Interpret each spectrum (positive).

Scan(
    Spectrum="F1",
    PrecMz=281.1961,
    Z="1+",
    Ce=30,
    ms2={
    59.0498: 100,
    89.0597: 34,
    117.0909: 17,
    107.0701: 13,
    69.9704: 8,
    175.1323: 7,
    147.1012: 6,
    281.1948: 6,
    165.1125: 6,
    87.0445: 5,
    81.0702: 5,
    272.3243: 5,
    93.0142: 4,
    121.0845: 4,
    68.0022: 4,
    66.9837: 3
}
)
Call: Likely formula C13H28O6 ([M+H]+, ion C13H29O6+). tR 6.9 min.
Possible structures for C13H28O6 [M+H]+ (probability): COCC(O)COC(C)COC(C)COC(C)CO: 0.35; other: 0.65
Assigned peaks: 281.1948 C13H29O6+ (precursor); 175.1323 C9H19O3+ (loss of C4H10O3); 165.1125 C7H17O4+ (loss of C6H12O2); 147.1012 C7H15O3+ (loss of C6H14O3); 117.0909 C6H13O2+ (loss of C7H16O4); 107.0701 C4H11O3+ (loss of C9H18O3); 89.0597 C4H9O2+ (loss of C9H20O4); 87.0445 C4H7O2+ (loss of C9H22O4); 81.0702 C6H9+; 59.0498 C3H7O+

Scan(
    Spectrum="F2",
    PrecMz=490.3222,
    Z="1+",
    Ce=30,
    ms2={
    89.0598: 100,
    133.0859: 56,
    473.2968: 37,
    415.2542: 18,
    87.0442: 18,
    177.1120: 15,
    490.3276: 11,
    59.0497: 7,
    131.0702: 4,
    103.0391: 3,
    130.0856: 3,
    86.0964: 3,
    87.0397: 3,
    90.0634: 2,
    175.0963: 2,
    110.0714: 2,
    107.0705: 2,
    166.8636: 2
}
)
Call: Likely formula C21H44O11 ([M+NH4]+, ion C21H48NO11+). Likely class: Organooxygen compounds. tR 7.0 min.
Possible structures for C21H44O11 [M+NH4]+ (probability): COCCOCCOCCOCCOCCOCCOCCOCCOCCOCCO: 0.30; OCCOCCOCCOCCOCCCOCCOCCOCCOCCOCCO (in silico): 0.03; CC(O)COCCOCCOCCOCCOCCOCCOCCOCCOCCO: 0.03; other: 0.64
Assigned peaks: 490.3276 C21H48NO11+ (precursor); 473.2968 C21H45O11+ (loss of NH3); 415.2542 C18H39O10+ (loss of C3H9NO); 177.1120 C8H17O4+; 131.0702 C6H11O3+; 89.0598 C4H9O2+; 87.0442 C4H7O2+; 59.0497 C3H7O+

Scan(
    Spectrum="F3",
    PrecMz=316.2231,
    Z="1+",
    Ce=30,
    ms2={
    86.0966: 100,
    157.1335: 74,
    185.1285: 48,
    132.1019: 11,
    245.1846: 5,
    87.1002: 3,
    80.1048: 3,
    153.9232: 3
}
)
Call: Likely formula C15H29N3O4 ([M+H]+, ion C15H30N3O4+). tR 6.7 min.
Possible structures for C15H29N3O4 [M+H]+ (probability): Ala-Ile-Ile, CCC(C)C(NC(=O)C(NC(=O)C(C)N)C(C)CC)C(=O)O: 0.08; Ala-Ile-Leu, CCC(C)C(NC(=O)C(C)N)C(=O)NC(CC(C)C)C(=O)O: 0.06; Ala-Leu-Ile, CCC(C)C(NC(=O)C(CC(C)C)NC(=O)C(C)N)C(=O)O: 0.05; Ala-Leu-Leu, CC(C)CC(NC(=O)C(CC(C)C)NC(=O)C(C)N)C(=O)O: 0.03; other: 0.78
Assigned peaks: 185.1285 C9H17N2O2+ (loss of C6H13NO2); 157.1335 C8H17N2O+ (loss of C7H13NO3); 132.1019 C6H14NO2+ (loss of C9H16N2O2); 86.0966 C5H12N+

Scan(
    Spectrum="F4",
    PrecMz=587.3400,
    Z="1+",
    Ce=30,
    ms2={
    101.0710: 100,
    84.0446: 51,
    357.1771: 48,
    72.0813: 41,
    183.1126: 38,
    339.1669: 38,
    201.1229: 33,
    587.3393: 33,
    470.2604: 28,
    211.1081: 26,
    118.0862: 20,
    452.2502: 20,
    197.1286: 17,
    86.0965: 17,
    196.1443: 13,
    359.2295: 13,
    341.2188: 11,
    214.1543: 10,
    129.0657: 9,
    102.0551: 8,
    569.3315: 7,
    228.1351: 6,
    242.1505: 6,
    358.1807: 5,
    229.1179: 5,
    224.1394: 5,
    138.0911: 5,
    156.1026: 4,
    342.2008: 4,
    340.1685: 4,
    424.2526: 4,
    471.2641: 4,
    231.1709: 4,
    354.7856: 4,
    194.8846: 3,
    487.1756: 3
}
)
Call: Likely formula C26H46N6O9 ([M+H]+, ion C26H47N6O9+). tR 6.8 min.
Assigned peaks: 587.3393 C26H47N6O9+ (precursor); 569.3315 C26H45N6O8+ (loss of H2O); 470.2604 C21H36N5O7+ (loss of C5H11NO2); 452.2502 C21H34N5O6+ (loss of C5H13NO3); 359.2295 C16H31N4O5+; 357.1771 C15H25N4O6+; 341.2188 C16H29N4O4+; 339.1669 C15H23N4O5+; 242.1505 C11H20N3O3+; 229.1179 C10H17N2O4+; 228.1351 C10H18N3O3+; 224.1394 C11H18N3O2+; 214.1543 C10H20N3O2+; 211.1081 C10H15N2O3+; 201.1229 C9H17N2O3+; 197.1286 C10H17N2O2+; 196.1443 C10H18N3O+; 183.1126 C9H15N2O2+; 156.1026 C8H14NO2+; 138.0911 C8H12NO+; 129.0657 C5H9N2O2+; 118.0862 C5H12NO2+; 102.0551 C4H8NO2+; 101.0710 C4H9N2O+; 86.0965 C5H12N+; 84.0446 C4H6NO+; 72.0813 C4H10N+

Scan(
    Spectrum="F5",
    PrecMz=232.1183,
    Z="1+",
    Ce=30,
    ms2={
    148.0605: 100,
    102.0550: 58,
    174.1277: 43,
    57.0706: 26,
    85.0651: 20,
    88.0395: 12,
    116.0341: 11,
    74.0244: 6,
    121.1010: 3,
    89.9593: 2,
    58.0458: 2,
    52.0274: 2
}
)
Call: Likely formula C10H17NO5 ([M+H]+, ion C10H18NO5+). tR 6.8 min.
Assigned peaks: 148.0605 C5H10NO4+ (loss of C5H8O); 116.0341 C4H6NO3+ (loss of C6H12O2); 102.0550 C4H8NO2+ (loss of C6H10O3); 88.0395 C3H6NO2+ (loss of C7H12O3); 85.0651 C5H9O+ (loss of C5H9NO4); 74.0244 C2H4NO2+ (loss of C8H14O3); 57.0706 C4H9+ (loss of C6H9NO5)

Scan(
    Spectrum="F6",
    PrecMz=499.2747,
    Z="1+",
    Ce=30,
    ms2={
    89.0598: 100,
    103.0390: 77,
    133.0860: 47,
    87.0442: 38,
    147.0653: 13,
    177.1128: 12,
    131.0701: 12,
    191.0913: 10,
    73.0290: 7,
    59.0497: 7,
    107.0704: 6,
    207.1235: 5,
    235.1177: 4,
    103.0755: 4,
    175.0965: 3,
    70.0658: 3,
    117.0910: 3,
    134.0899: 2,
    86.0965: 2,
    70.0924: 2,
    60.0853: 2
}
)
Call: Composition C22H43O12+; not identified further. tR 6.8 min.
Assigned peaks: 235.1177 C10H19O6+; 207.1235 C9H19O5+; 191.0913 C8H15O5+; 177.1128 C8H17O4+; 147.0653 C6H11O4+; 131.0701 C6H11O3+; 107.0704 C4H11O3+; 103.0390 C4H7O3+; 89.0598 C4H9O2+; 87.0442 C4H7O2+; 73.0290 C3H5O2+; 59.0497 C3H7O+

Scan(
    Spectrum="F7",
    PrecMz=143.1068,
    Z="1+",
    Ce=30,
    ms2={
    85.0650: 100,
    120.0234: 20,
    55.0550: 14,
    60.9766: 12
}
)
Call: Composition C8H15O2+; not identified further. tR 7.0 min.
Assigned peaks: 85.0650 C5H9O+ (loss of C3H6O); 55.0550 C4H7+ (loss of C4H8O2)

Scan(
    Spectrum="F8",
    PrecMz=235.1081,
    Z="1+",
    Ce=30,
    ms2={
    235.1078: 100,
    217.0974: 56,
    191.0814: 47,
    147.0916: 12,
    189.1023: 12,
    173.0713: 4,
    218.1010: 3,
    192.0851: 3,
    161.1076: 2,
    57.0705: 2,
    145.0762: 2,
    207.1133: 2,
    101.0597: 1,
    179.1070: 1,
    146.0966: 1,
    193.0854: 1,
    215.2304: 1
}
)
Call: Composition C12H15N2O3+; not identified further. tR 7.1 min.
Assigned peaks: 235.1078 C12H15N2O3+ (precursor); 217.0974 C12H13N2O2+ (loss of H2O); 191.0814 C10H11N2O2+ (loss of C2H4O); 189.1023 C11H13N2O+ (loss of CH2O2); 173.0713 C10H9N2O+ (loss of C2H6O2); 147.0916 C9H11N2+ (loss of C3H4O3)

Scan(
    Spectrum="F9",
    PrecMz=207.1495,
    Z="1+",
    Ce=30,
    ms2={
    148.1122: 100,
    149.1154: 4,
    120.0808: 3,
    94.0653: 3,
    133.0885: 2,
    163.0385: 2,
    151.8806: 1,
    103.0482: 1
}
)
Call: Composition C12H19N2O+; not identified further. tR 7.1 min.
Assigned peaks: 148.1122 C10H14N+ (loss of C2H5NO)

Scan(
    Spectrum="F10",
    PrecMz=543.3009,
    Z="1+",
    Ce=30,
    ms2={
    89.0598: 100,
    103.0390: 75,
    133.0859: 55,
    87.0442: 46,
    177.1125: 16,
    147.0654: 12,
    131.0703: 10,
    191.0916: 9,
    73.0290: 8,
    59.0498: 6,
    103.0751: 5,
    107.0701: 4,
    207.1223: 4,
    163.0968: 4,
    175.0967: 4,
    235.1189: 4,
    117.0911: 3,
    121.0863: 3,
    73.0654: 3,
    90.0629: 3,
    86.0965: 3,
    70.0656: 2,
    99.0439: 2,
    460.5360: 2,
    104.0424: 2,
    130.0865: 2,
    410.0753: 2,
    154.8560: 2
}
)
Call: Composition C24H47O13+; not identified further. tR 7.0 min.
Possible structures for C24H46O13 [M+H]+ (probability): CC(C)(C)OC(=O)COCCOCCOCCOCCOCCOCCOCCOCCOCC(=O)O: 0.14; other: 0.86
Assigned peaks: 207.1223 C9H19O5+; 191.0916 C8H15O5+; 177.1125 C8H17O4+; 175.0967 C8H15O4+; 163.0968 C7H15O4+; 147.0654 C6H11O4+; 131.0703 C6H11O3+; 107.0701 C4H11O3+; 103.0751 C5H11O2+; 103.0390 C4H7O3+; 89.0598 C4H9O2+; 87.0442 C4H7O2+; 73.0290 C3H5O2+; 59.0498 C3H7O+

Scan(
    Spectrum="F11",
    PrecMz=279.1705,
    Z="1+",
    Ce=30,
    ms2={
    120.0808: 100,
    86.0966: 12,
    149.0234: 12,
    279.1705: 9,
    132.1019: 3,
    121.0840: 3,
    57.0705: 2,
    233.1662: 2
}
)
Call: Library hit: H-Phe-Leu-OH; C15H22N2O3; [M+H]+; CC(C)CC(NC(=O)C(N)Cc1ccccc1)C(=O)O. The spectrum does not separate it from Phenylalanylisoleucine (CCC(C)C(NC(=O)C(N)Cc1ccccc1)C(=O)O). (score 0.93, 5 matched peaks). tR 6.7 min.
Assigned peaks: 279.1705 C15H23N2O3+ (precursor); 132.1019 C6H14NO2+ (loss of C9H9NO); 120.0808 C8H10N+ (loss of C7H13NO3); 86.0966 C5H12N+ (loss of C10H11NO3)

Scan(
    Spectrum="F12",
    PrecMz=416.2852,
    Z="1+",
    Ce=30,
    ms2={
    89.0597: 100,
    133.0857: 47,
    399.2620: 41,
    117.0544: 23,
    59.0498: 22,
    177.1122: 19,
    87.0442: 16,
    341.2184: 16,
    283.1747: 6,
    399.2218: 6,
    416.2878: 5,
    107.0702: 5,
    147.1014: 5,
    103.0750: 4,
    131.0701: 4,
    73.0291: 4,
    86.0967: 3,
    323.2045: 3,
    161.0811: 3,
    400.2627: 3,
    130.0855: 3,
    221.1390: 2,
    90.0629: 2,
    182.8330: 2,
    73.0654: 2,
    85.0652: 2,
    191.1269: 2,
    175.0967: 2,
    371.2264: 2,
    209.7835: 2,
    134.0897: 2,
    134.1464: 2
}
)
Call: Likely formula C18H38O9 ([M+NH4]+, ion C18H42NO9+). tR 7.0 min.
Possible structures for C18H38O9 [M+NH4]+ (probability): CC(O)COC(C)COCCOCCOCCOCCOCCOCCO (in silico): 0.13; COCCOCCOCCOCCOCCOCCOCCOCCCO: 0.05; COCCOCCOCCOCCOCCOCCOCCOCCOC: 0.05; CC(CO)OCC(C)OCCOCCOCCOCCOCCOCCO (in silico): 0.03; other: 0.74
Assigned peaks: 416.2878 C18H42NO9+ (precursor); 283.1747 C12H27O7+ (loss of C6H15NO2); 177.1122 C8H17O4+; 147.1014 C7H15O3+; 117.0544 C5H9O3+; 107.0702 C4H11O3+; 103.0750 C5H11O2+; 89.0597 C4H9O2+; 87.0442 C4H7O2+; 59.0498 C3H7O+

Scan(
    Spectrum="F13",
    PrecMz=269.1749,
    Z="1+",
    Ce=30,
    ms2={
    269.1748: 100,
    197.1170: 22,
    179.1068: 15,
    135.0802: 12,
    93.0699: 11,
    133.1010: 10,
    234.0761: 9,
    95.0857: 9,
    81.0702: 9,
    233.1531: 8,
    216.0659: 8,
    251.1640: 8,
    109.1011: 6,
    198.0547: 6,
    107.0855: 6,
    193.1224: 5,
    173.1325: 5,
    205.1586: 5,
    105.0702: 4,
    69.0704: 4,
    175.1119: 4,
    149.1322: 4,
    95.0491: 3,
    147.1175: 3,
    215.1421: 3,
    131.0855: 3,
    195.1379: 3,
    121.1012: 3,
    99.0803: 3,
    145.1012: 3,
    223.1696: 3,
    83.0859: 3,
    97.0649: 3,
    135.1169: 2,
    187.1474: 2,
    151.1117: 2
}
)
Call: Composition C15H25O4+; not identified further. tR 6.7 min.
Assigned peaks: 269.1748 C15H25O4+ (precursor); 251.1640 C15H23O3+ (loss of H2O); 233.1531 C15H21O2+ (loss of 2 H2O); 223.1696 C14H23O2+ (loss of CH2O2); 215.1421 C15H19O+ (loss of 3 H2O); 205.1586 C14H21O+ (loss of CH2O2 + H2O); 197.1170 C11H17O3+ (loss of C4H8O); 195.1379 C12H19O2+ (loss of C3H6O2); 193.1224 C12H17O2+ (loss of C3H8O2); 187.1474 C14H19+ (loss of CH6O4); 179.1068 C11H15O2+ (loss of C4H10O2); 175.1119 C12H15O+ (loss of C3H10O3); 173.1325 C13H17+ (loss of C2H8O4); 151.1117 C10H15O+ (loss of C5H10O3); 149.1322 C11H17+ (loss of C4H8O4); 147.1175 C11H15+ (loss of C4H10O4); 145.1012 C11H13+ (loss of C4H12O4); 135.1169 C10H15+ (loss of C5H10O4); 135.0802 C9H11O+ (loss of C6H14O3); 131.0855 C10H11+ (loss of C5H14O4); 121.1012 C9H13+ (loss of C6H12O4); 109.1011 C8H13+ (loss of C7H12O4); 107.0855 C8H11+ (loss of C7H14O4); 105.0702 C8H9+ (loss of C7H16O4); 99.0803 C6H11O+ (loss of C9H14O3); 97.0649 C6H9O+ (loss of C9H16O3); 95.0857 C7H11+ (loss of C8H14O4); 95.0491 C6H7O+ (loss of C9H18O3); 93.0699 C7H9+ (loss of C8H16O4); 83.0859 C6H11+ (loss of C9H14O4); 81.0702 C6H9+ (loss of C9H16O4); 69.0704 C5H9+

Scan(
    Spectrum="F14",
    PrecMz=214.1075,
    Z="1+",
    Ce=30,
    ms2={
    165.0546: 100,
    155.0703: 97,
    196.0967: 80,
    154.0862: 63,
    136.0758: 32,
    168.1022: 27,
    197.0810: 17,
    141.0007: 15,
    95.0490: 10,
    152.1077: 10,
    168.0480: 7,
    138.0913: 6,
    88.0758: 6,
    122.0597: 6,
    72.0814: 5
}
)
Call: Likely formula C10H15NO4 ([M+H]+, ion C10H16NO4+). tR 6.6 min.
Assigned peaks: 197.0810 C10H13O4+ (loss of NH3); 196.0967 C10H14NO3+ (loss of H2O); 168.1022 C9H14NO2+ (loss of CH2O2); 165.0546 C9H9O3+ (loss of CH7NO); 155.0703 C8H11O3+ (loss of C2H5NO); 154.0862 C8H12NO2+ (loss of C2H4O2); 152.1077 C9H14NO+ (loss of CH2O3); 138.0913 C8H12NO+ (loss of C2H4O3); 136.0758 C8H10NO+ (loss of C2H6O3); 122.0597 C7H8NO+ (loss of C3H8O3); 95.0490 C6H7O+ (loss of C4H9NO3); 88.0758 C4H10NO+ (loss of C6H6O3); 72.0814 C4H10N+ (loss of C6H6O4)

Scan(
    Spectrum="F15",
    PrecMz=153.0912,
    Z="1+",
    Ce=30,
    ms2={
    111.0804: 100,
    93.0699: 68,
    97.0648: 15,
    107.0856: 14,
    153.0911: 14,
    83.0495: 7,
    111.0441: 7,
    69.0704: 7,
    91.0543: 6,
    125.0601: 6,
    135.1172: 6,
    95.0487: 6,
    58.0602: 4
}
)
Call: Composition C9H13O2+; not identified further. tR 7.0 min.
Assigned peaks: 153.0911 C9H13O2+ (precursor); 125.0601 C7H9O2+ (loss of C2H4); 111.0804 C7H11O+ (loss of C2H2O); 111.0441 C6H7O2+ (loss of C3H6); 107.0856 C8H11+ (loss of CH2O2); 97.0648 C6H9O+ (loss of C3H4O); 95.0487 C6H7O+ (loss of C3H6O); 93.0699 C7H9+ (loss of C2H4O2); 91.0543 C7H7+ (loss of C2H6O2); 83.0495 C5H7O+ (loss of C4H6O); 69.0704 C5H9+ (loss of C4H4O2)

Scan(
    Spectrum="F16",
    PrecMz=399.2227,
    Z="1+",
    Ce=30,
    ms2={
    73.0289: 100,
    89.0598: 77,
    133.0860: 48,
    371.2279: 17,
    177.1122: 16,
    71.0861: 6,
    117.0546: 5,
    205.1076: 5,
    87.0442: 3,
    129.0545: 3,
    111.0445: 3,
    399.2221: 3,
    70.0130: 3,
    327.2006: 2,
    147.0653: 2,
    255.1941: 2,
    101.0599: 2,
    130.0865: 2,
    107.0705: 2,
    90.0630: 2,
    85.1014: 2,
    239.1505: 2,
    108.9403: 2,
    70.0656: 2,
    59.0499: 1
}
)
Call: Likely formula C17H34O10 ([M+H]+, ion C17H35O10+). tR 6.8 min.
Possible structures for C17H34O10 [M+H]+ (probability): O=COCCOCCOCCOCCOCCOCCOCCOCCO (in silico): 0.17; O=C(O)CCOCCOCCOCCOCCOCCOCCOCCO: 0.15; other: 0.68
Assigned peaks: 399.2221 C17H35O10+ (precursor); 371.2279 C16H35O9+ (loss of CO); 205.1076 C9H17O5+ (loss of C8H18O5); 177.1122 C8H17O4+; 117.0546 C5H9O3+; 89.0598 C4H9O2+; 73.0289 C3H5O2+; 71.0861 C5H11+

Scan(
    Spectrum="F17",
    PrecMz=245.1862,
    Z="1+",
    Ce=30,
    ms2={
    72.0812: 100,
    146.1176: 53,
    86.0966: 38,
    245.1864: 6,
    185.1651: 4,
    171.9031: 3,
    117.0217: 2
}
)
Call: Likely formula C12H24N2O3 ([M+H]+, ion C12H25N2O3+). tR 6.9 min.
Assigned peaks: 245.1864 C12H25N2O3+ (precursor); 185.1651 C10H21N2O+ (loss of C2H4O2); 146.1176 C7H16NO2+ (loss of C5H9NO); 86.0966 C5H12N+ (loss of C7H13NO3); 72.0812 C4H10N+ (loss of C8H15NO3)

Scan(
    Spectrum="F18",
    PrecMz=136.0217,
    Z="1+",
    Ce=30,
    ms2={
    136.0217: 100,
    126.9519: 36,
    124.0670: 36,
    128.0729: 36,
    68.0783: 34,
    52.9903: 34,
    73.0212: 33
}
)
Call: Not annotated. tR 6.6 min.

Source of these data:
Mass spectrometer: Thermo Scientific Q Exactive Plus
Accession: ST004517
